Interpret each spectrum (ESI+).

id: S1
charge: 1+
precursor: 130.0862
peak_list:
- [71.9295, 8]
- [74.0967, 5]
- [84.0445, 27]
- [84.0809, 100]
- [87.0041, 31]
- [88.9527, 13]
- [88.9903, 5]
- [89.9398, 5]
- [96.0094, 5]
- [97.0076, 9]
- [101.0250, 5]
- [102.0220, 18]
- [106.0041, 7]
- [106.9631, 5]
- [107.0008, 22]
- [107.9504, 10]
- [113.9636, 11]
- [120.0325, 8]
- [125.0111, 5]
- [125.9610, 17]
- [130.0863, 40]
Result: C6H12NO2+; most likely C6H11NO2 as [M+H]+. No structure assigned. Estimated probability 0.93. Retention 0.2 min.
Chance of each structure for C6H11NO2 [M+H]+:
Pipecolic acid, O=C(O)C1CCCCN1, p=33%
N-Methyl-L-proline, CN1CCCC1C(=O)O, p=4%
4-Methyl-2-pyroolidine carboxylic acid, CC1CNC(C(=O)O)C1, p=4%
something else, p=59%
Peak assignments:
m/z 130.0863 precursor
m/z 84.0809 C5H10N+
m/z 84.0445 C4H6NO+
m/z 74.0967 C4H12N+

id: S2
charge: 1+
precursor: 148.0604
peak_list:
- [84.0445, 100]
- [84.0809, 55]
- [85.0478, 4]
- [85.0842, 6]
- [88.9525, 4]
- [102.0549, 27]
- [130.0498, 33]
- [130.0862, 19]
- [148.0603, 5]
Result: Best structure, with high confidence: glutamic acid, NC(CCC(=O)O)C(=O)O (C5H9NO4, [M+H]+). Class: Carboxylic acids and derivatives. Estimated probability 0.98. Retention 0.3 min.
Chance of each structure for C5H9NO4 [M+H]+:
glutamic acid, NC(CCC(=O)O)C(=O)O, p=98%
something else, p=2%
Peak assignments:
m/z 148.0603 precursor
m/z 130.0498 C5H8NO3+
m/z 102.0549 C4H8NO2+
m/z 84.0445 C4H6NO+

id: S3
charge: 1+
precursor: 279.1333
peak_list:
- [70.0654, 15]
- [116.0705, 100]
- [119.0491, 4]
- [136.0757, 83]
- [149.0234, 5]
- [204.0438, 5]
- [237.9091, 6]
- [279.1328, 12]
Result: Level 2: tyrosyl-proline | C14H18N2O4 | [M+H]+ | NC(Cc1ccc(O)cc1)C(=O)N1CCCC1C(=O)O. Compound class: Organic acids and derivatives > Carboxylic acids and derivatives. Retention 0.6 min.
Peak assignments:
m/z 279.1328 precursor
m/z 149.0234 C8H5O3+
m/z 136.0757 C8H10NO+ tyrosine immonium
m/z 119.0491 C8H7O+
m/z 116.0705 C5H10NO2+ (piece *N1CCCC1C(=O)O)
m/z 70.0654 C4H8N+ pyrrolinium (proline/pyrrolidine immonium)

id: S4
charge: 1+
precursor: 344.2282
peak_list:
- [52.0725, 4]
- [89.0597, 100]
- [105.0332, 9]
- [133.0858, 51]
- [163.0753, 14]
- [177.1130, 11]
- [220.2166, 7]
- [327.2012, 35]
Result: Best structure, with high confidence: heptaethylene glycol, OCCOCCOCCOCCOCCOCCOCCO (C14H30O8, [M+NH4]+). Class: Organooxygen compounds. Estimated probability 0.94. Retention 2.1 min.
Chance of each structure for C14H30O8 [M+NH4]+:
heptaethylene glycol, OCCOCCOCCOCCOCCOCCOCCO, p=94%
something else, p=6%
Peak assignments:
m/z 327.2012 C14H31O8+
m/z 177.1130 C8H17O4+ (piece *CCOCCOCCOCCO)
m/z 163.0753 C10H11O2+
m/z 133.0858 C6H13O3+ (piece *CCOCCOCCO)
m/z 105.0332 C7H5O+
m/z 89.0597 C4H9O2+ (piece *CCOCCO)

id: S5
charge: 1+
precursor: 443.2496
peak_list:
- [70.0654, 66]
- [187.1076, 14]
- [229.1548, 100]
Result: C20H35N4O7+; most likely C20H34N4O7 as [M+H]+. No structure assigned. Estimated probability 0.98. Retention 2.6 min.
Chance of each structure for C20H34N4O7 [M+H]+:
CC(C)CC(NC(=O)C1CCCN1C(=O)C(NC(=O)C(N)CC(=O)O)C(C)C)C(=O)O (in silico), p=7%
CCC(C)C(NC(=O)C1CCCN1C(=O)C(NC(=O)C(N)CC(=O)O)C(C)C)C(=O)O (in silico), p=4%
something else, p=89%
Peak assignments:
m/z 229.1548 C11H21N2O3+
m/z 187.1076 C8H15N2O3+
m/z 70.0654 C4H8N+

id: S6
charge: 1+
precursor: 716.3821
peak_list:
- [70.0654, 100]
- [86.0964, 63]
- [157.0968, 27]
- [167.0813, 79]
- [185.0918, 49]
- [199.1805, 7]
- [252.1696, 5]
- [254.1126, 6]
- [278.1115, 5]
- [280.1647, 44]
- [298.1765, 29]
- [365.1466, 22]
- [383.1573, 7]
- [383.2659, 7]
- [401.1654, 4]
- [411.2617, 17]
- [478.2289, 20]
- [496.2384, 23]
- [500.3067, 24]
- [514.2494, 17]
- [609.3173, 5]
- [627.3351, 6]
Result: C31H54N7O12+; most likely C31H53N7O12 as [M+H]+. No structure assigned. Class: Polypeptides. Estimated probability 0.98. Retention 2.8 min.
Peak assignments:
m/z 627.3351 C28H47N6O10+
m/z 365.1466 C16H21N4O6+
m/z 280.1647 C14H22N3O3+
m/z 254.1126 C11H16N3O4+
m/z 252.1696 C13H22N3O2+
m/z 199.1805 C11H23N2O+
m/z 185.0918 C8H13N2O3+
m/z 167.0813 C8H11N2O2+
m/z 157.0968 C7H13N2O2+
m/z 86.0964 C5H12N+
m/z 70.0654 C4H8N+

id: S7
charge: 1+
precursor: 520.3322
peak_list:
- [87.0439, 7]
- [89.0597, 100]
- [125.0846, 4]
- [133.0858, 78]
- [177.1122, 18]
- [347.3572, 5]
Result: Best structure, with high confidence: undecaethylene glycol, OCCOCCOCCOCCOCCOCCOCCOCCOCCOCCOCCO (C22H46O12, [M+NH4]+). Class: Organooxygen compounds. Estimated probability 0.96. Retention 2.9 min.
Chance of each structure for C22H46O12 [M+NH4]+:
undecaethylene glycol, OCCOCCOCCOCCOCCOCCOCCOCCOCCOCCOCCO, p=96%
something else, p=4%
Peak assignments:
m/z 177.1122 C8H17O4+ (piece *CCOCCOCCOCCO)
m/z 133.0858 C6H13O3+ (piece *CCOCCOCCO)
m/z 89.0597 C4H9O2+ (piece *CCOCCO)
m/z 87.0439 C4H7O2+

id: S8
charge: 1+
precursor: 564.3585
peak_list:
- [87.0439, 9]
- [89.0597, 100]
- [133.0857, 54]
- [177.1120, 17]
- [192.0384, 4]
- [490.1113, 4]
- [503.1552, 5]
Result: Best structure, with high confidence: dodecaethylene glycol, OCCOCCOCCOCCOCCOCCOCCOCCOCCOCCOCCOCCO (C24H50O13, [M+NH4]+). Class: Organooxygen compounds. Estimated probability 0.95. Retention 3.0 min.
Chance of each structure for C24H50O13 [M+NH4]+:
dodecaethylene glycol, OCCOCCOCCOCCOCCOCCOCCOCCOCCOCCOCCOCCO, p=95%
something else, p=5%
Peak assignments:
m/z 177.1120 C8H17O4+ (piece *CCOCCOCCOCCO)
m/z 133.0857 C6H13O3+ (piece *CCOCCOCCO)
m/z 89.0597 C4H9O2+ (piece *CCOCCO)
m/z 87.0439 C4H7O2+

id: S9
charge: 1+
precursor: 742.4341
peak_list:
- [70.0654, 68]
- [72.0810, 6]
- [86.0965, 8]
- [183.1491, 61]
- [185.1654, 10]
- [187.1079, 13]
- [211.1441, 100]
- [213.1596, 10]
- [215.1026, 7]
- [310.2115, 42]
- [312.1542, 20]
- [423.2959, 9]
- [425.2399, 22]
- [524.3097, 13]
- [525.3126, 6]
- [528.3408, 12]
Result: C34H60N7O11+; most likely C34H59N7O11 as [M+H]+. No structure assigned. Class: Carboxylic acids and derivatives. Estimated probability 1.00. Retention 3.2 min.
Peak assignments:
m/z 524.3097 C25H42N5O7+
m/z 310.2115 C16H28N3O3+
m/z 215.1026 C9H15N2O4+
m/z 213.1596 C11H21N2O2+
m/z 211.1441 C11H19N2O2+
m/z 187.1079 C8H15N2O3+
m/z 185.1654 C10H21N2O+
m/z 183.1491 C10H19N2O+
m/z 86.0965 C5H12N+
m/z 72.0810 C4H10N+
m/z 70.0654 C4H8N+

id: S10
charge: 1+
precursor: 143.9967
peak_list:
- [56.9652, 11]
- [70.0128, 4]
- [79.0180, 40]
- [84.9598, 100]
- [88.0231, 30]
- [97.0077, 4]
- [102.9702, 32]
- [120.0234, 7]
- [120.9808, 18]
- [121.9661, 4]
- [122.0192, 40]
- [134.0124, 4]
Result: No annotation. Retention 3.3 min.

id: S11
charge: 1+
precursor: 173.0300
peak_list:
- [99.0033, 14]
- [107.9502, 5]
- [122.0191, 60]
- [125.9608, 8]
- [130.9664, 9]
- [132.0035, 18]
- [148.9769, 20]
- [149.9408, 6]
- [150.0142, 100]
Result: No confident match or formula. Retention 3.5 min.

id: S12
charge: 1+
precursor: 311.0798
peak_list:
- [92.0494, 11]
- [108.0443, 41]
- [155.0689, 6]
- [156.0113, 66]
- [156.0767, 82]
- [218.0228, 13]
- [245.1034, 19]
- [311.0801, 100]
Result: Level 2: Sulfadimethoxine | C12H14N4O4S | [M+H]+ | COc1cc(NS(=O)(=O)c2ccc(N)cc2)nc(OC)n1. Retention 3.5 min.
Peak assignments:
m/z 311.0801 precursor
m/z 245.1034 C12H13N4O2+
m/z 218.0228 C6H8N3O4S+ (piece *S(=O)(=O)Nc1cc(OC)nc(OC)n1)
m/z 156.0767 C6H10N3O2+ (piece *Nc1cc(OC)nc(OC)n1)
m/z 156.0113 C6H6NO2S+ (piece *S(=O)(=O)c1ccc(N)cc1)
m/z 108.0443 C6H6NO+
m/z 92.0494 C6H6N+ (piece *c1ccc(N)cc1)

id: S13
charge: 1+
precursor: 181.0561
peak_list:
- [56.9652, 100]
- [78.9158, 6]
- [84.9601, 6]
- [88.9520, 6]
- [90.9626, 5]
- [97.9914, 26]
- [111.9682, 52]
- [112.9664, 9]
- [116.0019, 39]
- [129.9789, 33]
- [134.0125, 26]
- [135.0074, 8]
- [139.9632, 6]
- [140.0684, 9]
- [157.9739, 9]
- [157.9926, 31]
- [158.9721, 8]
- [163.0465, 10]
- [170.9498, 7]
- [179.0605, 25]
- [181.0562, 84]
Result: Unassigned. Retention 3.7 min.

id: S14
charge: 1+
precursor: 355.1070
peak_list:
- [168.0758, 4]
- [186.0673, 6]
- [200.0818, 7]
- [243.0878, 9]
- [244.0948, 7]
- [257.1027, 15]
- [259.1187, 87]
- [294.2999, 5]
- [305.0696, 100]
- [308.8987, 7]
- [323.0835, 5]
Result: C14H19N4O5S+; most likely C14H18N4O5S as [M+H]+. No structure assigned. Estimated probability 0.95. Retention 4.1 min.
Peak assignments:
m/z 305.0696 C13H13N4O3S+
m/z 259.1187 C13H15N4O2+
m/z 257.1027 C13H13N4O2+
m/z 243.0878 C12H11N4O2+
m/z 200.0818 C11H10N3O+
m/z 168.0758 C7H10N3O2+

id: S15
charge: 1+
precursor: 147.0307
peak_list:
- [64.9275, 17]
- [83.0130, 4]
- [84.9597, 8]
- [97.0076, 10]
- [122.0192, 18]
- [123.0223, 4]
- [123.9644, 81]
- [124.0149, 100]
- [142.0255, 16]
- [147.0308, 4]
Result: No annotation. Retention 4.5 min.

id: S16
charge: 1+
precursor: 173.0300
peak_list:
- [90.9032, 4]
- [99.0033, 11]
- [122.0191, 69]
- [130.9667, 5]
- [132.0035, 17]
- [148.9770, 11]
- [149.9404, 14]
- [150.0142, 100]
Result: No annotation. Retention 4.5 min.

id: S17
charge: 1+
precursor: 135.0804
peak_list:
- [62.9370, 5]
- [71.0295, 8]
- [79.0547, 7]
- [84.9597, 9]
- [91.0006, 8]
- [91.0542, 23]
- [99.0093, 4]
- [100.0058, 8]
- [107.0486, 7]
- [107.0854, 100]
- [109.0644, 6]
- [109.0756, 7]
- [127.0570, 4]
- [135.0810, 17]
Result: C9H11O+; most likely C9H10O as [M+H]+. No structure assigned. Estimated probability 0.93. Retention 4.5 min.
Chance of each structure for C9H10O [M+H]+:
2,4-Dimethylbenzaldehyde, Cc1ccc(C=O)c(C)c1, p=11%
3,4-Dimethylbenzaldehyde, Cc1ccc(C=O)cc1C, p=9%
3,5-Dimethylbenzaldehyde, Cc1cc(C)cc(C=O)c1, p=5%
2,3-Dimethylbenzaldehyde, Cc1cccc(C=O)c1C, p=4%
something else, p=71%
Peak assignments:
m/z 135.0810 precursor
m/z 109.0644 C7H9O+
m/z 107.0854 C8H11+
m/z 107.0486 C7H7O+
m/z 91.0542 C7H7+
m/z 79.0547 C6H7+

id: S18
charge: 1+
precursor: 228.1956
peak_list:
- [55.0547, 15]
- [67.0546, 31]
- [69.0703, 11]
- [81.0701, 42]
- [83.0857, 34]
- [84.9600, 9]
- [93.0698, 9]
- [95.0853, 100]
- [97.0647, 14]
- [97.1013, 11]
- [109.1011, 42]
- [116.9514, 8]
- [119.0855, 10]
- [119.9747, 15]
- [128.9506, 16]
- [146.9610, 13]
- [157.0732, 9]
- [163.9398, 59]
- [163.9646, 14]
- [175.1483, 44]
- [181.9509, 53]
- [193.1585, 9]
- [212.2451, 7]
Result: The ion is C13H26NO2+. Estimated probability 1.00. Retention 4.7 min.
Peak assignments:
m/z 193.1585 C13H21O+
m/z 175.1483 C13H19+
m/z 119.0855 C9H11+
m/z 109.1011 C8H13+
m/z 97.1013 C7H13+
m/z 97.0647 C6H9O+
m/z 95.0853 C7H11+
m/z 93.0698 C7H9+
m/z 83.0857 C6H11+
m/z 81.0701 C6H9+
m/z 69.0703 C5H9+
m/z 67.0546 C5H7+
m/z 55.0547 C4H7+

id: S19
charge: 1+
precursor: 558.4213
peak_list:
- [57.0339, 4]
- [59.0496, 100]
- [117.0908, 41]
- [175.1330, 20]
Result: Best structure, with high confidence: PPG (9), CC(O)COC(C)COC(C)COC(C)COC(C)COC(C)COC(C)COC(C)COC(C)CO (C27H56O10, [M+NH4]+). Class: Organooxygen compounds. Estimated probability 0.97. Retention 4.8 min.
Chance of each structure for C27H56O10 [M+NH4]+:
PPG (9), CC(O)COC(C)COC(C)COC(C)COC(C)COC(C)COC(C)COC(C)COC(C)CO, p=97%
something else, p=3%
Peak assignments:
m/z 175.1330 C9H19O3+
m/z 117.0908 C6H13O2+
m/z 59.0496 C3H7O+
m/z 57.0339 C3H5O+

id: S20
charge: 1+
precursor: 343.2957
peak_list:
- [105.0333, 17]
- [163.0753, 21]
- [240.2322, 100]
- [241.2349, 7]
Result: The ion is C19H39N2O3+. Class: Carboxylic acids and derivatives. Estimated probability 1.00. Retention 4.9 min.
Peak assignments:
m/z 240.2322 C15H30NO+
m/z 163.0753 C10H11O2+
m/z 105.0333 C7H5O+

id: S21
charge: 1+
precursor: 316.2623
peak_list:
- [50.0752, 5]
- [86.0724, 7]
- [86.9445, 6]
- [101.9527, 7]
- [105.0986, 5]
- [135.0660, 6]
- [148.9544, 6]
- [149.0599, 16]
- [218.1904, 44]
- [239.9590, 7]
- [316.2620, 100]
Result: No annotation. Retention 5.1 min.

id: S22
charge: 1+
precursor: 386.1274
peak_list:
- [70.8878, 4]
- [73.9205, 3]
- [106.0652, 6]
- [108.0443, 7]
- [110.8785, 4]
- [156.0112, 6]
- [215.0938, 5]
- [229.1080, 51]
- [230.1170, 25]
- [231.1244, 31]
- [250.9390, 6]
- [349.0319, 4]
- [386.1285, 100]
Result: C18H20N5O3S+; most likely C18H19N5O3S as [M+H]+. No structure assigned. Class: Benzene and substituted derivatives. Estimated probability 0.98. Retention 5.1 min.
Chance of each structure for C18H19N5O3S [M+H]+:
Nc1ccc(S(=O)(=O)Nc2nc3ccccc3nc2N2CCOCC2)cc1, p=11%
something else, p=89%
Peak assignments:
m/z 386.1285 precursor
m/z 231.1244 C12H15N4O+
m/z 230.1170 C14H16NO2+
m/z 229.1080 C12H13N4O+
m/z 156.0112 C6H6NO2S+
m/z 108.0443 C6H6NO+
m/z 106.0652 C7H8N+

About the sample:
Instrument: Q Exactive
Run type: blank
Data set: SEED - Saliva Dataset
MassIVE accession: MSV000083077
